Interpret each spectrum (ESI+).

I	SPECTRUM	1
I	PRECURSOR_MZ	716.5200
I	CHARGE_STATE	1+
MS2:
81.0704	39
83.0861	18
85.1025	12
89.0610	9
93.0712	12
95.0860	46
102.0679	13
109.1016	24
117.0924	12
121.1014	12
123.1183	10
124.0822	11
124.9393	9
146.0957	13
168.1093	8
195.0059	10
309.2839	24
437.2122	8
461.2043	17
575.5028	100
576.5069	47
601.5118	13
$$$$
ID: The ion is C39H75NO8P+. Likely class: Glycerophospholipids. (p = 1.00). Retention time: 7.3 min.
Fragment ions: m/z 575.5028 C37H67O4+ | m/z 195.0059 C5H8O6P+ | m/z 121.1014 C9H13+ | m/z 109.1016 C8H13+ | m/z 95.0860 C7H11+ | m/z 83.0861 C6H11+ | m/z 81.0704 C6H9+

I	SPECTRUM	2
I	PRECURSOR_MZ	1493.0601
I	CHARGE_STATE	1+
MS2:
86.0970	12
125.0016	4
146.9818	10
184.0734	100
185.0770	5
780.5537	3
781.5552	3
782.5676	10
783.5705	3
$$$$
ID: No annotation. Retention time: 7.3 min.

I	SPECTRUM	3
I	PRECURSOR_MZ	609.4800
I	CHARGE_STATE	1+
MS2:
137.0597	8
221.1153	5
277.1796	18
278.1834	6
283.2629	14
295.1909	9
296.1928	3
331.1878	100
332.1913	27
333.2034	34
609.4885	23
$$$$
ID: Unassigned. Retention time: 7.3 min.

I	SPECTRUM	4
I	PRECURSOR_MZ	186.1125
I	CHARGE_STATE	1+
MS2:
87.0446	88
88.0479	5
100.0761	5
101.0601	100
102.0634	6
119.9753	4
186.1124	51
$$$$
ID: The ion is C9H16NO3+. (p = 0.99). Retention time: 7.2 min.
Fragment ions: m/z 186.1124 C9H16NO3+ (precursor) | m/z 101.0601 C5H9O2+ | m/z 100.0761 C5H10NO+ | m/z 87.0446 C4H7O2+

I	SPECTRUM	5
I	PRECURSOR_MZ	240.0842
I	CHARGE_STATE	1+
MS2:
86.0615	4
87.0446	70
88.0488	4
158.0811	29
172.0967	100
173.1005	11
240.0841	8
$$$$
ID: Ion C9H15NNaO5+, likely [M+Na]+ of C9H15NO5; structure open. Likely class: Carboxylic acids and derivatives. Another ion of the same compound would help confirm this. (p = 0.92). Retention time: 7.3 min.
Fragment ions: m/z 240.0841 C9H15NNaO5+ (precursor) | m/z 172.0967 C8H14NO3+ | m/z 158.0811 C7H12NO3+ | m/z 87.0446 C4H7O2+

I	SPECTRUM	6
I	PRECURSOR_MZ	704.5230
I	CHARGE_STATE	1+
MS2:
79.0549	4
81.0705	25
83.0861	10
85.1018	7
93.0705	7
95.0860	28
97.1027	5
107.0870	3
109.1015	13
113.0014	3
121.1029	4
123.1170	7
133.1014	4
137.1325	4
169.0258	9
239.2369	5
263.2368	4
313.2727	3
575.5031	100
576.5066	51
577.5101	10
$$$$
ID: The ion is C38H75NO8P+. (p = 0.97). Retention time: 7.4 min.
Fragment ions: m/z 575.5031 C37H67O4+ | m/z 239.2369 C16H31O+ | m/z 169.0258 C4H10O5P+ | m/z 123.1170 C9H15+ | m/z 109.1015 C8H13+ | m/z 95.0860 C7H11+ | m/z 93.0705 C7H9+ | m/z 85.1018 C6H13+ | m/z 83.0861 C6H11+ | m/z 81.0705 C6H9+ | m/z 79.0549 C6H7+

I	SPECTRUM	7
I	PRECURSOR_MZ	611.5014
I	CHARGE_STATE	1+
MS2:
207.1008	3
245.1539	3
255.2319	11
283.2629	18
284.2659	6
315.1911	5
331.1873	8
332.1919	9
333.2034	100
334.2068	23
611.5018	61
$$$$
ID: Unknown. Retention time: 7.4 min.

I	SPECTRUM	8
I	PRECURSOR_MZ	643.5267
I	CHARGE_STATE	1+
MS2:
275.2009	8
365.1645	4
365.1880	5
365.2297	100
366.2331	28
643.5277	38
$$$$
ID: No annotation. Retention time: 7.3 min.

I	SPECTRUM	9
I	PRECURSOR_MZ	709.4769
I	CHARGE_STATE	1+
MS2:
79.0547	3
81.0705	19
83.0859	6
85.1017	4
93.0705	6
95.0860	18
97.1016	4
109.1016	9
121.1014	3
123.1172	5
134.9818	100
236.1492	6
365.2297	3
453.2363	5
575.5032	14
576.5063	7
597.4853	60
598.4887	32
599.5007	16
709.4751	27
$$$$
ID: Ion C38H71NaO8P+, likely [M+Na]+ of C38H71O8P; structure open. (p = 0.95). Retention time: 7.4 min.
Chance of each structure for C38H71O8P [M+Na]+: CCCCCC=CCC=CCCCCCCCC(=O)OC(COC(=O)CCCCCCCCCCCCCCC)COP(=O)(O)OC 0.30 | CCCCCC=CCC=CCCCCCCCC(=O)OCC(COP(=O)(O)OC)OC(=O)CCCCCCCCCCCCCCC (in silico) 0.05 | CCCCCCC=CCC=CCCCCCCCC(=O)OC(COC(=O)CCCCCCCCCCCCCC)COP(=O)(O)OC 0.04 | CCCCCC=CCC=CCCCCCCCCCC(=O)OC(COC(=O)CCCCCCCCCCCCC)COP(=O)(O)OC 0.03 | other 0.58
Fragment ions: m/z 709.4751 C38H71NaO8P+ (precursor) | m/z 599.5007 C37H68NaO4+ | m/z 134.9818 CH5NaO4P+ | m/z 123.1172 C9H15+ | m/z 109.1016 C8H13+ | m/z 95.0860 C7H11+ | m/z 93.0705 C7H9+ | m/z 83.0859 C6H11+ | m/z 81.0705 C6H9+

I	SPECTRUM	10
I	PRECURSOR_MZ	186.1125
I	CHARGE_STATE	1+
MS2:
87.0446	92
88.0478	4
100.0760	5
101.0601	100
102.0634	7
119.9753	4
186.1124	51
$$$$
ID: The ion is C9H16NO3+. (p = 0.99). Retention time: 7.3 min.
Fragment ions: m/z 186.1124 C9H16NO3+ (precursor) | m/z 101.0601 C5H9O2+ | m/z 100.0760 C5H10NO+ | m/z 87.0446 C4H7O2+

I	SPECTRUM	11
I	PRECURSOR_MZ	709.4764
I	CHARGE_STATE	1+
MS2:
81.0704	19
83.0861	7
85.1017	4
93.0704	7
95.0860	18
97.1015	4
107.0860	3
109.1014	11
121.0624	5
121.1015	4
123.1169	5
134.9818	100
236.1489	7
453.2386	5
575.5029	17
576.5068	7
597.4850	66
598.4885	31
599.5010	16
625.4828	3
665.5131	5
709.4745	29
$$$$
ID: Ion C38H71NaO8P+, likely [M+Na]+ of C38H71O8P; structure open. (p = 0.94). Retention time: 7.3 min.
Chance of each structure for C38H71O8P [M+Na]+: CCCCCC=CCC=CCCCCCCCC(=O)OC(COC(=O)CCCCCCCCCCCCCCC)COP(=O)(O)OC 0.30 | CCCCCC=CCC=CCCCCCCCC(=O)OCC(COP(=O)(O)OC)OC(=O)CCCCCCCCCCCCCCC (in silico) 0.05 | CCCCCCC=CCC=CCCCCCCCC(=O)OC(COC(=O)CCCCCCCCCCCCCC)COP(=O)(O)OC 0.04 | CCCCCC=CCC=CCCCCCCCCCC(=O)OC(COC(=O)CCCCCCCCCCCCC)COP(=O)(O)OC 0.03 | other 0.58
Fragment ions: m/z 709.4745 C38H71NaO8P+ (precursor) | m/z 599.5010 C37H68NaO4+ | m/z 453.2386 C22H39NaO6P+ | m/z 134.9818 CH5NaO4P+ | m/z 123.1169 C9H15+ | m/z 121.0624 C6H10NaO+ | m/z 109.1014 C8H13+ | m/z 97.1015 C7H13+ | m/z 95.0860 C7H11+ | m/z 93.0704 C7H9+ | m/z 85.1017 C6H13+ | m/z 83.0861 C6H11+ | m/z 81.0704 C6H9+

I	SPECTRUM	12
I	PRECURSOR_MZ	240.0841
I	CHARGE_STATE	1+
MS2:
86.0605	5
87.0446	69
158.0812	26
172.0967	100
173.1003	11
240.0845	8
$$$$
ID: Ion C9H15NNaO5+, likely [M+Na]+ of C9H15NO5; structure open. Another ion of the same compound would help confirm this. (p = 0.92). Retention time: 7.4 min.
Fragment ions: m/z 240.0845 C9H15NNaO5+ (precursor) | m/z 172.0967 C8H14NO3+ | m/z 158.0812 C7H12NO3+ | m/z 87.0446 C4H7O2+ | m/z 86.0605 C4H8NO+

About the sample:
Source: Zea mays
Mass spectrometer: Q-Exactive
Study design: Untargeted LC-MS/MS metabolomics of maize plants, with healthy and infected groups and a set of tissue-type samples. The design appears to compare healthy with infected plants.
Health: infected
Method: Q-Exactive LC-MS/MS
Data set: 3D-Maize I
Accession: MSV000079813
